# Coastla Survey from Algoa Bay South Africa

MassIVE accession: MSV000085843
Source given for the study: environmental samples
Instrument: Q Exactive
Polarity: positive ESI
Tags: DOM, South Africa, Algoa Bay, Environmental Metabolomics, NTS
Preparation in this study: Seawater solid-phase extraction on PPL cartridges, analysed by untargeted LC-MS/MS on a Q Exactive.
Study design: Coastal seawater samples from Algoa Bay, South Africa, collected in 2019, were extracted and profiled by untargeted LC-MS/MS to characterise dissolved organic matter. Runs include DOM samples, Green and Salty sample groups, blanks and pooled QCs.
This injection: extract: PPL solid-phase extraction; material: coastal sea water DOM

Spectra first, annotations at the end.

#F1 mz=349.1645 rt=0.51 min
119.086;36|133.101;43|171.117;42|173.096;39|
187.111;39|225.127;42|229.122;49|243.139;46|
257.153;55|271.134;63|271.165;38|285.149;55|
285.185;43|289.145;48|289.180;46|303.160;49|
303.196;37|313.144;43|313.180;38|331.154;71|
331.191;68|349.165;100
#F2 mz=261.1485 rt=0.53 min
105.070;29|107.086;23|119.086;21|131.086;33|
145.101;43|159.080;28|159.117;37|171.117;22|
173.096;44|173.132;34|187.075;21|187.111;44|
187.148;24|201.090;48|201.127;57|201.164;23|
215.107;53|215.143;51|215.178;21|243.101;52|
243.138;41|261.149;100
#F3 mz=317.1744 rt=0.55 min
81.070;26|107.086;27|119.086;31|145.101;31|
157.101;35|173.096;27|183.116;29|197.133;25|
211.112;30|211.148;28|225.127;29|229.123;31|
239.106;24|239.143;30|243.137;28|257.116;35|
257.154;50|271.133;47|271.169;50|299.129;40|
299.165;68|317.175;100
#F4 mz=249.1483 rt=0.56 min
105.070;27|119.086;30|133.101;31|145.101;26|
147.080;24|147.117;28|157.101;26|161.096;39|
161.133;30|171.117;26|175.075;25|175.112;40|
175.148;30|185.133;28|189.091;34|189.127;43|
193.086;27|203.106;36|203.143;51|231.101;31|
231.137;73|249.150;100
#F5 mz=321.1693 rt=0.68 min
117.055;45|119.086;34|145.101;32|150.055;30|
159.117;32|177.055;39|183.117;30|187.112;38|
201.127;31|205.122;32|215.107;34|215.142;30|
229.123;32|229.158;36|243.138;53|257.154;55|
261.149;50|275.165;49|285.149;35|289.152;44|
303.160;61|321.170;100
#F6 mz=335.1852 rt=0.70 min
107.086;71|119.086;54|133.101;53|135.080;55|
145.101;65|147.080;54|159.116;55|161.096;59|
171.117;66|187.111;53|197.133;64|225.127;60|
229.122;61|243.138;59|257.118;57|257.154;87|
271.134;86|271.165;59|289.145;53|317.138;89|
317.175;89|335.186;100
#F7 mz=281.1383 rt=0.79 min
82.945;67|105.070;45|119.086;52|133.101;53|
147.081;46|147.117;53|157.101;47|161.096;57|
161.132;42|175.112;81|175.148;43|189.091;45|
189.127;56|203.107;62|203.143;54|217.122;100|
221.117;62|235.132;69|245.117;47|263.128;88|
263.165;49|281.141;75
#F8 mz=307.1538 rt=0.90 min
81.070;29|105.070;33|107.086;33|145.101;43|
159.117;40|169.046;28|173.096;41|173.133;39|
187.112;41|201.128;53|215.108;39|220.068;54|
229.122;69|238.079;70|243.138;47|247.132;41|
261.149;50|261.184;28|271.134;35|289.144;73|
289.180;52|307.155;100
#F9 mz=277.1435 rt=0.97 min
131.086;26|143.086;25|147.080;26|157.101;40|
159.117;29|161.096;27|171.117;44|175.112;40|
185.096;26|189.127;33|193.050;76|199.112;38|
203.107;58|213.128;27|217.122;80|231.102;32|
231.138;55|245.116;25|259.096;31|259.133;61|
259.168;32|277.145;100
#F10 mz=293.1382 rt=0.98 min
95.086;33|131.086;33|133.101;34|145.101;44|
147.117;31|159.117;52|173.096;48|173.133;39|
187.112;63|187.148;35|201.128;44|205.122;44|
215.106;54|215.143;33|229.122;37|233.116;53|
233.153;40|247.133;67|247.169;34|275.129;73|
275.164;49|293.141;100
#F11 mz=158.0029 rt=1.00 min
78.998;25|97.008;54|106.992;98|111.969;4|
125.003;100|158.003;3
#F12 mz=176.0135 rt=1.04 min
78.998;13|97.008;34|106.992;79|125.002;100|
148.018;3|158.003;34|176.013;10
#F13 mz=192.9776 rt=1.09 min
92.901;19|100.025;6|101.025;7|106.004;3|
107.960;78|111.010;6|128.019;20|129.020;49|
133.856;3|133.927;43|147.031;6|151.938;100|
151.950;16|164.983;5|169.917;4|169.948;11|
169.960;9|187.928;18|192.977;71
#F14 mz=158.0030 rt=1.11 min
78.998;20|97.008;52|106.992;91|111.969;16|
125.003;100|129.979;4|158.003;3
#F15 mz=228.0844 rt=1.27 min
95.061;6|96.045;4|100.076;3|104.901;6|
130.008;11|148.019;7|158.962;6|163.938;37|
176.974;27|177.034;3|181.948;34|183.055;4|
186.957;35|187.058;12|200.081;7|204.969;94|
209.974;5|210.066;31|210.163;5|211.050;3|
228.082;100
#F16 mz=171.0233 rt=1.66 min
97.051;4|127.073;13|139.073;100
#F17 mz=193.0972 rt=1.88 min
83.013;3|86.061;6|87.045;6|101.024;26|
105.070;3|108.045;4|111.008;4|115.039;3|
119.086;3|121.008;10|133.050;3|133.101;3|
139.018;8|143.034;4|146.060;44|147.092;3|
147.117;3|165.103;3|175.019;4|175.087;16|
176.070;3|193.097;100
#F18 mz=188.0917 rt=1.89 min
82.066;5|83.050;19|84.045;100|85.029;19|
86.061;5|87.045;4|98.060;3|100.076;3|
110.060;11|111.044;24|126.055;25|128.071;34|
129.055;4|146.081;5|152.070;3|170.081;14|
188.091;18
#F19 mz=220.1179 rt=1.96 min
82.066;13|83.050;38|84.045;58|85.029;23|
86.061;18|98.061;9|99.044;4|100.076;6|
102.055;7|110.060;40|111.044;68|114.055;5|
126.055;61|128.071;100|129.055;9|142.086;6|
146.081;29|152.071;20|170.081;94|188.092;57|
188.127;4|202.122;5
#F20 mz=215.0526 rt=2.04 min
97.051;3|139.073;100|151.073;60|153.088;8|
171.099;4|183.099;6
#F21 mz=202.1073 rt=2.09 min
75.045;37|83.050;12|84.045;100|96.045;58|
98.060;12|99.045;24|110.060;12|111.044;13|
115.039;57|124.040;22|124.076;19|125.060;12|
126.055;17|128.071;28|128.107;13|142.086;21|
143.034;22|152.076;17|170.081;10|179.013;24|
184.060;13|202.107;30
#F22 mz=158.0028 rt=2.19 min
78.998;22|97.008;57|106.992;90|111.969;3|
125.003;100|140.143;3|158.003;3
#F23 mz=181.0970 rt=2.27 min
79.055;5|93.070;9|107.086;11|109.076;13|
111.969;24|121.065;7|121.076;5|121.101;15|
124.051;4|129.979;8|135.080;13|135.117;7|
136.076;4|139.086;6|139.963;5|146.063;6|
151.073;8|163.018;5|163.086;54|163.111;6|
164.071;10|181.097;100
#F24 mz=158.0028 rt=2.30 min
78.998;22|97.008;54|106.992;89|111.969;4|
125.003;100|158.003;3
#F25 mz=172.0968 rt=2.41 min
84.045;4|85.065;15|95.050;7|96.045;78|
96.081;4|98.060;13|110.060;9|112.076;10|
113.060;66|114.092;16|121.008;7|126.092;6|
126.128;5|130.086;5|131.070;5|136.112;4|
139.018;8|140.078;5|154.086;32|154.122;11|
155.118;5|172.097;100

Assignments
F1 (349.1645): Composition C19H25O6+; not identified further.
Peak formulas, by exact mass: 119.086: C9H11+ | 133.101: C10H13+ | 171.117: C13H15+ (loss of C6H10O6) | 173.096: C12H13O+ (loss of C7H12O5) | 187.111: C13H15O+ (loss of C6H10O5) | 225.127: C16H17O+ (loss of C3H8O5) | 229.122: C15H17O2+ (loss of C4H8O4) | 243.139: C16H19O2+ (loss of C3H6O4) | 257.153: C17H21O2+ (loss of C2H4O4) | 271.134: C17H19O3+ (loss of C2H6O3) | 285.149: C18H21O3+ (loss of CH2O2 + H2O) | 303.160: C18H23O4+ (loss of CH2O2) | 313.144: C19H21O4+ (loss of 2 H2O) | 331.154: C19H23O5+ (loss of H2O) | 349.165: C19H25O6+ (precursor)
F2 (261.1485): Composition C16H21O3+; not identified further.
Peak formulas, by exact mass: 105.070: C8H9+ (loss of C8H12O3) | 107.086: C8H11+ (loss of C8H10O3) | 119.086: C9H11+ (loss of C7H10O3) | 131.086: C10H11+ (loss of C6H10O3) | 145.101: C11H13+ (loss of C5H8O3) | 159.080: C11H11O+ (loss of C5H10O2) | 159.117: C12H15+ (loss of C4H6O3) | 171.117: C13H15+ (loss of C3H6O3) | 173.096: C12H13O+ (loss of C4H8O2) | 173.132: C13H17+ (loss of C3H4O3) | 187.075: C12H11O2+ (loss of C4H10O) | 187.111: C13H15O+ (loss of C3H6O2) | 187.148: C14H19+ (loss of C2H2O3) | 201.090: C13H13O2+ (loss of C3H8O) | 201.127: C14H17O+ (loss of C2H4O2) | 215.107: C14H15O2+ (loss of C2H6O) | 215.143: C15H19O+ (loss of CH2O2) | 243.138: C16H19O2+ (loss of H2O) | 261.149: C16H21O3+ (precursor)
F3 (317.1744): C19H25O4+; most likely C19H24O4 as [M+H]+. No structure assigned.
Peak formulas, by exact mass: 81.070: C6H9+ | 107.086: C8H11+ | 119.086: C9H11+ (loss of C10H14O4) | 145.101: C11H13+ (loss of C8H12O4) | 157.101: C12H13+ (loss of C7H12O4) | 173.096: C12H13O+ (loss of C7H12O3) | 183.116: C14H15+ (loss of C5H10O4) | 197.133: C15H17+ (loss of C4H8O4) | 211.112: C15H15O+ (loss of C4H10O3) | 211.148: C16H19+ (loss of C3H6O4) | 225.127: C16H17O+ (loss of C3H8O3) | 229.123: C15H17O2+ (loss of C4H8O2) | 239.106: C16H15O2+ (loss of C3H10O2) | 239.143: C17H19O+ (loss of C2H6O3) | 257.116: C16H17O3+ (loss of C3H8O) | 257.154: C17H21O2+ (loss of C2H4O2) | 271.133: C17H19O3+ (loss of C2H6O) | 271.169: C18H23O2+ (loss of CH2O2) | 299.165: C19H23O3+ (loss of H2O) | 317.175: C19H25O4+ (precursor)
F4 (249.1483): C15H21O3+; most likely C15H20O3 as [M+H]+. No structure assigned. Class: Prenol lipids.
Peak formulas, by exact mass: 105.070: C8H9+ (loss of C7H12O3) | 119.086: C9H11+ (loss of C6H10O3) | 133.101: C10H13+ (loss of C5H8O3) | 145.101: C11H13+ (loss of C4H8O3) | 147.080: C10H11O+ (loss of C5H10O2) | 147.117: C11H15+ (loss of C4H6O3) | 157.101: C12H13+ (loss of C3H8O3) | 161.096: C11H13O+ (loss of C4H8O2) | 161.133: C12H17+ (loss of C3H4O3) | 171.117: C13H15+ (loss of C2H6O3) | 175.075: C11H11O2+ (loss of C4H10O) | 175.112: C12H15O+ (loss of C3H6O2) | 175.148: C13H19+ (loss of C2H2O3) | 185.133: C14H17+ (loss of CH2O2 + H2O) | 189.091: C12H13O2+ (loss of C3H8O) | 189.127: C13H17O+ (loss of C2H4O2) | 193.086: C11H13O3+ (loss of C4H8) | 203.106: C13H15O2+ (loss of C2H6O) | 203.143: C14H19O+ (loss of CH2O2) | 231.137: C15H19O2+ (loss of H2O) | 249.150: C15H21O3+ (precursor)
F5 (321.1693): Composition C18H25O5+; not identified further.
Peak formulas, by exact mass: 117.055: C5H9O3+ | 119.086: C9H11+ | 145.101: C11H13+ (loss of C7H12O5) | 159.117: C12H15+ (loss of C6H10O5) | 177.055: C10H9O3+ (loss of C8H16O2) | 183.117: C14H15+ (loss of C4H10O5) | 187.112: C13H15O+ (loss of C5H10O4) | 201.127: C14H17O+ (loss of C4H8O4) | 205.122: C13H17O2+ (loss of C5H8O3) | 215.107: C14H15O2+ (loss of C4H10O3) | 229.123: C15H17O2+ (loss of C3H8O3) | 229.158: C16H21O+ (loss of C2H4O4) | 243.138: C16H19O2+ (loss of C2H6O3) | 257.154: C17H21O2+ (loss of CH2O2 + H2O) | 261.149: C16H21O3+ (loss of C2H4O2) | 275.165: C17H23O3+ (loss of CH2O2) | 285.149: C18H21O3+ (loss of 2 H2O) | 303.160: C18H23O4+ (loss of H2O) | 321.170: C18H25O5+ (precursor)
F6 (335.1852): Composition C19H27O5+; not identified further.
Peak formulas, by exact mass: 107.086: C8H11+ | 119.086: C9H11+ | 133.101: C10H13+ | 135.080: C9H11O+ | 145.101: C11H13+ (loss of C8H14O5) | 147.080: C10H11O+ (loss of C9H16O4) | 159.116: C12H15+ (loss of C7H12O5) | 161.096: C11H13O+ (loss of C8H14O4) | 171.117: C13H15+ (loss of C6H12O5) | 187.111: C13H15O+ (loss of C6H12O4) | 197.133: C15H17+ (loss of C4H10O5) | 225.127: C16H17O+ (loss of C3H10O4) | 229.122: C15H17O2+ (loss of C4H10O3) | 243.138: C16H19O2+ (loss of C3H8O3) | 257.118: C16H17O3+ (loss of C3H10O2) | 257.154: C17H21O2+ (loss of C2H6O3) | 271.134: C17H19O3+ (loss of C2H8O2) | 289.145: C17H21O4+ (loss of C2H6O) | 317.175: C19H25O4+ (loss of H2O) | 335.186: C19H27O5+ (precursor)
F7 (281.1383): No confident match or formula.
F8 (307.1538): Composition C17H23O5+; not identified further.
Peak formulas, by exact mass: 81.070: C6H9+ | 105.070: C8H9+ | 107.086: C8H11+ | 145.101: C11H13+ (loss of C6H10O5) | 159.117: C12H15+ (loss of C5H8O5) | 173.096: C12H13O+ (loss of C5H10O4) | 173.133: C13H17+ (loss of C4H6O5) | 187.112: C13H15O+ (loss of C4H8O4) | 201.128: C14H17O+ (loss of C3H6O4) | 229.122: C15H17O2+ (loss of C2H6O3) | 243.138: C16H19O2+ (loss of CH2O2 + H2O) | 247.132: C15H19O3+ (loss of C2H4O2) | 261.149: C16H21O3+ (loss of CH2O2) | 271.134: C17H19O3+ (loss of 2 H2O) | 289.144: C17H21O4+ (loss of H2O) | 307.155: C17H23O5+ (precursor)
F9 (277.1435): No annotation.
F10 (293.1382): No annotation.
F11 (158.0029): Unknown.
F12 (176.0135): Unassigned.
F13 (192.9776): Unassigned.
F14 (158.0030): Not annotated.
F15 (228.0844): No confident match or formula.
F16 (171.0233): No annotation.
F17 (193.0972): Composition C10H13N2O2+; not identified further.
Peak formulas, by exact mass: 83.013: C4H3O2+ (loss of C6H10N2) | 86.061: C4H8NO+ (loss of C6H5NO) | 87.045: C4H7O2+ (loss of C6H6N2) | 105.070: C8H9+ (loss of C2H4N2O2) | 108.045: C6H6NO+ (loss of C4H7NO) | 119.086: C9H11+ (loss of CH2N2O2) | 146.060: C9H8NO+ (loss of CH5NO) | 147.092: C9H11N2+ (loss of CH2O2) | 165.103: C9H13N2O+ (loss of CO) | 175.087: C10H11N2O+ (loss of H2O) | 176.070: C10H10NO2+ (loss of NH3) | 193.097: C10H13N2O2+ (precursor)
F18 (188.0917): Composition C8H14NO4+; not identified further. Class: Organooxygen compounds. Possibly formed in the source.
Peak formulas, by exact mass: 82.066: C5H8N+ (loss of C3H6O4) | 83.050: C5H7O+ (loss of C3H7NO3) | 84.045: C4H6NO+ (loss of C4H8O3) | 85.029: C4H5O2+ (loss of C4H9NO2) | 86.061: C4H8NO+ (loss of C4H6O3) | 87.045: C4H7O2+ (loss of C4H7NO2) | 110.060: C6H8NO+ (loss of C2H6O3) | 111.044: C6H7O2+ (loss of C2H7NO2) | 126.055: C6H8NO2+ (loss of C2H6O2) | 128.071: C6H10NO2+ (loss of C2H4O2) | 129.055: C6H9O3+ (loss of C2H5NO) | 146.081: C6H12NO3+ (loss of C2H2O) | 170.081: C8H12NO3+ (loss of H2O) | 188.091: C8H14NO4+ (precursor)
F19 (220.1179): C9H18NO5+; most likely C9H17NO5 as [M+H]+. No structure assigned. Class: Organooxygen compounds.
Peak formulas, by exact mass: 82.066: C5H8N+ (loss of C4H10O5) | 83.050: C5H7O+ (loss of C4H11NO4) | 84.045: C4H6NO+ (loss of C5H12O4) | 85.029: C4H5O2+ (loss of C5H13NO3) | 86.061: C4H8NO+ (loss of C5H10O4) | 98.061: C5H8NO+ (loss of C4H10O4) | 99.044: C5H7O2+ (loss of C4H11NO3) | 100.076: C5H10NO+ (loss of C4H8O4) | 102.055: C4H8NO2+ (loss of C5H10O3) | 110.060: C6H8NO+ (loss of C3H10O4) | 111.044: C6H7O2+ (loss of C3H11NO3) | 114.055: C5H8NO2+ (loss of C4H10O3) | 126.055: C6H8NO2+ (loss of C3H10O3) | 128.071: C6H10NO2+ (loss of C3H8O3) | 129.055: C6H9O3+ (loss of C3H9NO2) | 142.086: C7H12NO2+ (loss of C2H6O3) | 146.081: C6H12NO3+ (loss of C3H6O2) | 152.071: C8H10NO2+ (loss of CH8O3) | 170.081: C8H12NO3+ (loss of CH6O2) | 188.092: C8H14NO4+ (loss of CH4O)
F20 (215.0526): No confident match or formula.
F21 (202.1073): Composition C9H16NO4+; not identified further.
Peak formulas, by exact mass: 75.045: C3H7O2+ (loss of C6H9NO2) | 83.050: C5H7O+ (loss of C4H9NO3) | 84.045: C4H6NO+ (loss of C5H10O3) | 96.045: C5H6NO+ (loss of C4H10O3) | 98.060: C5H8NO+ (loss of C4H8O3) | 99.045: C5H7O2+ (loss of C4H9NO2) | 110.060: C6H8NO+ (loss of C3H8O3) | 111.044: C6H7O2+ (loss of C3H9NO2) | 115.039: C5H7O3+ (loss of C4H9NO) | 124.040: C6H6NO2+ (loss of C3H10O2) | 124.076: C7H10NO+ (loss of C2H6O3) | 125.060: C7H9O2+ (loss of C2H7NO2) | 126.055: C6H8NO2+ (loss of C3H8O2) | 128.071: C6H10NO2+ (loss of C3H6O2) | 128.107: C7H14NO+ (loss of C2H2O3) | 142.086: C7H12NO2+ (loss of C2H4O2) | 143.034: C6H7O4+ (loss of C3H9N) | 170.081: C8H12NO3+ (loss of CH4O) | 202.107: C9H16NO4+ (precursor)
F22 (158.0028): No annotation.
F23 (181.0970): Composition C9H13N2O2+; not identified further.
Peak formulas, by exact mass: 79.055: C6H7+ (loss of C3H6N2O2) | 93.070: C7H9+ (loss of C2H4N2O2) | 107.086: C8H11+ (loss of CH2N2O2) | 109.076: C6H9N2+ (loss of C3H4O2) | 121.065: C8H9O+ (loss of CH4N2O) | 121.076: C7H9N2+ (loss of C2H4O2) | 136.076: C8H10NO+ (loss of CH3NO) | 139.086: C7H11N2O+ (loss of C2H2O) | 163.086: C9H11N2O+ (loss of H2O) | 164.071: C9H10NO2+ (loss of NH3) | 181.097: C9H13N2O2+ (precursor)
F24 (158.0028): Not annotated.
F25 (172.0968): Composition C8H14NO3+; not identified further.
Peak formulas, by exact mass: 84.045: C4H6NO+ (loss of C4H8O2) | 85.065: C5H9O+ (loss of C3H5NO2) | 95.050: C6H7O+ (loss of C2H7NO2) | 96.045: C5H6NO+ (loss of C3H8O2) | 96.081: C6H10N+ (loss of C2H4O3) | 98.060: C5H8NO+ (loss of C3H6O2) | 110.060: C6H8NO+ (loss of C2H6O2) | 112.076: C6H10NO+ (loss of C2H4O2) | 113.060: C6H9O2+ (loss of C2H5NO) | 114.092: C6H12NO+ (loss of C2H2O2) | 126.092: C7H12NO+ (loss of CH2O2) | 130.086: C6H12NO2+ (loss of C2H2O) | 131.070: C6H11O3+ (loss of C2H3N) | 154.086: C8H12NO2+ (loss of H2O) | 172.097: C8H14NO3+ (precursor)
